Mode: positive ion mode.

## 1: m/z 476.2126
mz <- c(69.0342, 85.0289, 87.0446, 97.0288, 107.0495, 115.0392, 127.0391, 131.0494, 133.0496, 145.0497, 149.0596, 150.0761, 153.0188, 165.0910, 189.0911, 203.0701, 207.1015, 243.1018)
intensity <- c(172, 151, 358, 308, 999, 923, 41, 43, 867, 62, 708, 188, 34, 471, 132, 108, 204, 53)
annotation <- c("C4H5O+", "C4H5O2+", "C4H7O2+", "C5H5O2+", "C7H7O+", "C5H7O3+", "C6H7O3+", "C9H7O+", "C5H9O4+", "C6H9O4+", "C9H9O2+", "C5H12NO4+", NA, NA, "C12H13O2+", "C12H11O3+", NA, "C15H15O3+")
ID: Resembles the [M+NH4]+ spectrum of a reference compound (CC(CCc1ccc(O)cc1)OC1OC(COC2OCC(O)(CO)C2O)C(O)C(O)C1O, m/z 478.2283); the precursor differs by -H2. That gives C21H30O11 ([M+NH4]+). Treat the relationship as a lead only. Retention 3.9 min.

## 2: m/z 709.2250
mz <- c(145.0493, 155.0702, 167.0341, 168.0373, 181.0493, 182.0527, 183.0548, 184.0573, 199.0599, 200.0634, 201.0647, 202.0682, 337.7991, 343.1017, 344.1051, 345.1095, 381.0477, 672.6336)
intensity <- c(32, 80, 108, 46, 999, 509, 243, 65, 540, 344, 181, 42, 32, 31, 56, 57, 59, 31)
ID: No confident match or formula. Retention 4.1 min.

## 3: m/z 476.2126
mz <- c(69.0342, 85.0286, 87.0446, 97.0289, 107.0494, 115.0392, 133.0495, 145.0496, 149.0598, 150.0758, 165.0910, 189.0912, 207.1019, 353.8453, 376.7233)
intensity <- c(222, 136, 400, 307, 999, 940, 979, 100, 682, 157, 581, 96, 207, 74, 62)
annotation <- c("C4H5O+", "C4H5O2+", "C4H7O2+", "C5H5O2+", "C7H7O+", "C5H7O3+", "C5H9O4+", "C6H9O4+", "C9H9O2+", "C5H12NO4+", "C10H13O2+", "C12H13O2+", "C12H15O3+", NA, NA)
ID: Ion C21H34NO11+, likely [M+NH4]+ of C21H30O11; structure open. Likely class: Organooxygen compounds. Retention 3.9 min.
Ranked candidates for C21H30O11 [M+NH4]+: CC(=O)CCc1ccc(OC2OC(COC3OCC(O)(CO)C3O)C(O)C(O)C2O)cc1 (in silico) 0.12; CC(CCc1ccc(O)cc1)OC1OC(COC2OCC(O)(CO)C2O)C(O)C(=O)C1O 0.05; other 0.83

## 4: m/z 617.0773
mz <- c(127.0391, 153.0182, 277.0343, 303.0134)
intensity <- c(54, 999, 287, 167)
annotation <- c("C6H7O3+", "C7H5O4+", "C13H9O7+", NA)
ID: The ion is C27H21O17+. Retention 4.0 min.

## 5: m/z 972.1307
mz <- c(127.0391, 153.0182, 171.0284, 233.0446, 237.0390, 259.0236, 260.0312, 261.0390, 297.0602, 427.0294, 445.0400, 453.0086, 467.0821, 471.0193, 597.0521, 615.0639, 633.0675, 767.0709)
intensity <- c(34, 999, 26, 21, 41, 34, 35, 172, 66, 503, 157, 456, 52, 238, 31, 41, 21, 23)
annotation <- c(NA, "C7H5O4+", NA, NA, "C11H9O6+", NA, NA, "C13H9O6+", "C13H13O8+", "C20H11O11+", "C20H13O12+", NA, "C20H19O13+", "C21H11O13+", NA, "C27H19O17+", NA, NA)
ID: The ion is C41H34NO27+. Retention 3.9 min.

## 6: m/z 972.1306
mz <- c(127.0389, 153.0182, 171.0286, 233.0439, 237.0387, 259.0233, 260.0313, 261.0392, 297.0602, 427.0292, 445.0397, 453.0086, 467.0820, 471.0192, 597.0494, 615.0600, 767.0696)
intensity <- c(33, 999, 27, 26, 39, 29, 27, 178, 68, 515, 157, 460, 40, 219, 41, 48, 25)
annotation <- c(NA, "C7H5O4+", NA, NA, NA, NA, NA, "C13H9O6+", "C13H13O8+", "C20H11O11+", "C20H13O12+", NA, "C20H19O13+", "C21H11O13+", NA, NA, NA)
ID: The ion is C41H34NO27+. Retention 3.9 min.

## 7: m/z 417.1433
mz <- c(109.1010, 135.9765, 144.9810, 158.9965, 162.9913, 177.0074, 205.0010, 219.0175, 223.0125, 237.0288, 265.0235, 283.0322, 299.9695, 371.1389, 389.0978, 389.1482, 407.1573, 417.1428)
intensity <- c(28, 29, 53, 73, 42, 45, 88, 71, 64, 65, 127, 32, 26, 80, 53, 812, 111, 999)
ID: Unassigned. Retention 4.1 min.

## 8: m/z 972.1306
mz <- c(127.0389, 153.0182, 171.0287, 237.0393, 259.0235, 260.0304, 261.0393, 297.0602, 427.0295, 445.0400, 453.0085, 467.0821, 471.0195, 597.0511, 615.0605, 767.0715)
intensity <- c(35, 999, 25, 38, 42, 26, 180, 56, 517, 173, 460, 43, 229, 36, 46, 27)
annotation <- c(NA, "C7H5O4+", NA, NA, "C13H7O6+", NA, "C13H9O6+", "C13H13O8+", "C20H11O11+", "C20H13O12+", NA, "C20H19O13+", "C21H11O13+", NA, NA, NA)
ID: The ion is C41H34NO27+. Retention 3.9 min.

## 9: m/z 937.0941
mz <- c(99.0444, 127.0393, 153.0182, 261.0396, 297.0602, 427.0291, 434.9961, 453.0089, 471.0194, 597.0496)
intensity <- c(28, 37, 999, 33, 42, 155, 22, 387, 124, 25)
annotation <- c(NA, NA, "C7H5O4+", NA, "C13H13O8+", "C20H11O11+", NA, NA, "C21H11O13+", NA)
ID: The ion is C41H29O26+. Retention 3.8 min.

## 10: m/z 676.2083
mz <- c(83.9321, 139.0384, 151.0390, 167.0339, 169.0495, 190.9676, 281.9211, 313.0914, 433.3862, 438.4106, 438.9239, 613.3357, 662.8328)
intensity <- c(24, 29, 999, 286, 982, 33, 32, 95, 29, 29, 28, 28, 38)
annotation <- c(NA, NA, "C8H7O3+", "C8H7O4+", "C8H9O4+", NA, NA, "C14H17O8+", NA, NA, NA, NA, NA)
ID: Ion C28H38NO18+, likely [M+NH4]+ of C28H34O18; structure open. Retention 4.1 min.

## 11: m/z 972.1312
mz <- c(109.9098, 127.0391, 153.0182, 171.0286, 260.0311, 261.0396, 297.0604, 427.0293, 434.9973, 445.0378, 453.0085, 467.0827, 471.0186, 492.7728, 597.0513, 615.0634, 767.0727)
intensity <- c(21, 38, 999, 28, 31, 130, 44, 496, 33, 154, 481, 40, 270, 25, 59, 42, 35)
annotation <- c(NA, NA, "C7H5O4+", NA, NA, "C13H9O6+", "C13H13O8+", "C20H11O11+", NA, NA, NA, "C20H19O13+", NA, NA, "C27H17O16+", "C27H19O17+", NA)
ID: The ion is C41H34NO27+. Retention 4.1 min.

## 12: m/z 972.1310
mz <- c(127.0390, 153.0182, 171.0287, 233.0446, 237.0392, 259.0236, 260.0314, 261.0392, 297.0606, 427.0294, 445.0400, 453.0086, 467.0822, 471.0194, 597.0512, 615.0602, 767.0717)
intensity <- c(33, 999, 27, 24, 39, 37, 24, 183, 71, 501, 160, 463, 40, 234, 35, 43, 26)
annotation <- c(NA, "C7H5O4+", NA, NA, NA, NA, NA, "C13H9O6+", "C13H13O8+", "C20H11O11+", "C20H13O12+", NA, NA, "C21H11O13+", NA, NA, NA)
ID: The ion is C41H34NO27+. Retention 3.8 min.

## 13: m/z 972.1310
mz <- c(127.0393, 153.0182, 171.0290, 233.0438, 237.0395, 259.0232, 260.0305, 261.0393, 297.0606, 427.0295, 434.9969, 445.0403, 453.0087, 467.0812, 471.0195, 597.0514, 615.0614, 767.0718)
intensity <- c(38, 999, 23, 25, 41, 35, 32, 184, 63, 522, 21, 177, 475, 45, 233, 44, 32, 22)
annotation <- c(NA, "C7H5O4+", NA, NA, "C11H9O6+", NA, NA, "C13H9O6+", "C13H13O8+", "C20H11O11+", NA, "C20H13O12+", NA, NA, "C21H11O13+", "C27H17O16+", NA, NA)
ID: The ion is C41H34NO27+. Retention 3.9 min.

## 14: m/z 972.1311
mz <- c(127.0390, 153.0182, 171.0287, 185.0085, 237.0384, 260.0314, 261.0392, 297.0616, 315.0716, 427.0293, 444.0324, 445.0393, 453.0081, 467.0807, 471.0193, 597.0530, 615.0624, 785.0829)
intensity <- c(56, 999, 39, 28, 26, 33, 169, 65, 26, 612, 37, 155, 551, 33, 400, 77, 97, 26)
annotation <- c("C6H7O3+", "C7H5O4+", NA, NA, NA, NA, "C13H9O6+", "C13H13O8+", NA, "C20H11O11+", NA, NA, NA, NA, "C21H11O13+", "C27H17O16+", "C27H19O17+", NA)
ID: The ion is C41H34NO27+. Likely class: Tannins. Retention 4.0 min.

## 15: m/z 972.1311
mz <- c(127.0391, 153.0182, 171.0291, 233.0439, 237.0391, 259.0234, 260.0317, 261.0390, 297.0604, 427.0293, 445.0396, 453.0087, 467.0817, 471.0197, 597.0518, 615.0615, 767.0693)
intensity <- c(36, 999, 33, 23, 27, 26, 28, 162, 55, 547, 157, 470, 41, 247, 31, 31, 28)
annotation <- c(NA, "C7H5O4+", NA, NA, NA, NA, NA, "C13H9O6+", "C13H13O8+", "C20H11O11+", "C20H13O12+", NA, "C20H19O13+", "C21H11O13+", NA, NA, NA)
ID: The ion is C41H34NO27+. Retention 4.0 min.

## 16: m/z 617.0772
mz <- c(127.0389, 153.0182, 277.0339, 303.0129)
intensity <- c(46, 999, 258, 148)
annotation <- c("C6H7O3+", "C7H5O4+", "C13H9O7+", NA)
ID: The ion is C27H21O17+. Retention 4.0 min.

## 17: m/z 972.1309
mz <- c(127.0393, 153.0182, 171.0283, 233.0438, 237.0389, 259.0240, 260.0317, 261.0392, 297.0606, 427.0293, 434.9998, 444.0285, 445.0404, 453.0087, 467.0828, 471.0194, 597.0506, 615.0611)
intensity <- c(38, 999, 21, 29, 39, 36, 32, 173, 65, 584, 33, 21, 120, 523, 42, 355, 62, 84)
annotation <- c(NA, "C7H5O4+", NA, NA, NA, NA, NA, "C13H9O6+", "C13H13O8+", "C20H11O11+", NA, NA, "C20H13O12+", NA, "C20H19O13+", "C21H11O13+", "C27H17O16+", "C27H19O17+")
ID: The ion is C41H34NO27+. Likely class: Tannins. Retention 4.0 min.

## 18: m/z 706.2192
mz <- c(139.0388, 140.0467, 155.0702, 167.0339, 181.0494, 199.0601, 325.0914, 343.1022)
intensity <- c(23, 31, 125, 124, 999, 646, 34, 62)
annotation <- c(NA, NA, "C8H11O3+", "C8H7O4+", "C9H9O4+", "C9H11O5+", NA, "C15H19O9+")
ID: Ion C29H40NO19+, likely [M+NH4]+ of C29H36O19; structure open. Retention 4.1 min.

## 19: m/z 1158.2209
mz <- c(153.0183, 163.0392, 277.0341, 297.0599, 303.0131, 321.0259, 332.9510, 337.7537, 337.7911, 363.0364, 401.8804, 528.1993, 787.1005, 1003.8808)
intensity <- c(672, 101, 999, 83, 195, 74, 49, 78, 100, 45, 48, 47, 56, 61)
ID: No confident match or formula. Retention 4.0 min.

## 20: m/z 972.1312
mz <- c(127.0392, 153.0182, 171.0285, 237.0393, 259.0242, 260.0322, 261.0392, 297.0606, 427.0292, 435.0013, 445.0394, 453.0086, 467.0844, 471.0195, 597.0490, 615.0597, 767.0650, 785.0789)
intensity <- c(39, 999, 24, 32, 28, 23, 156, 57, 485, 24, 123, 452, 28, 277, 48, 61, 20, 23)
annotation <- c(NA, "C7H5O4+", NA, NA, NA, NA, "C13H9O6+", "C13H13O8+", "C20H11O11+", NA, NA, NA, NA, "C21H11O13+", NA, NA, NA, NA)
ID: The ion is C41H34NO27+. Retention 4.0 min.

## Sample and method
Organism or sample type: Loropetalum chinense
Acquired on: Orbitrap Fusion
Setting: botanical garden, adult live plants
Material: leaf
Data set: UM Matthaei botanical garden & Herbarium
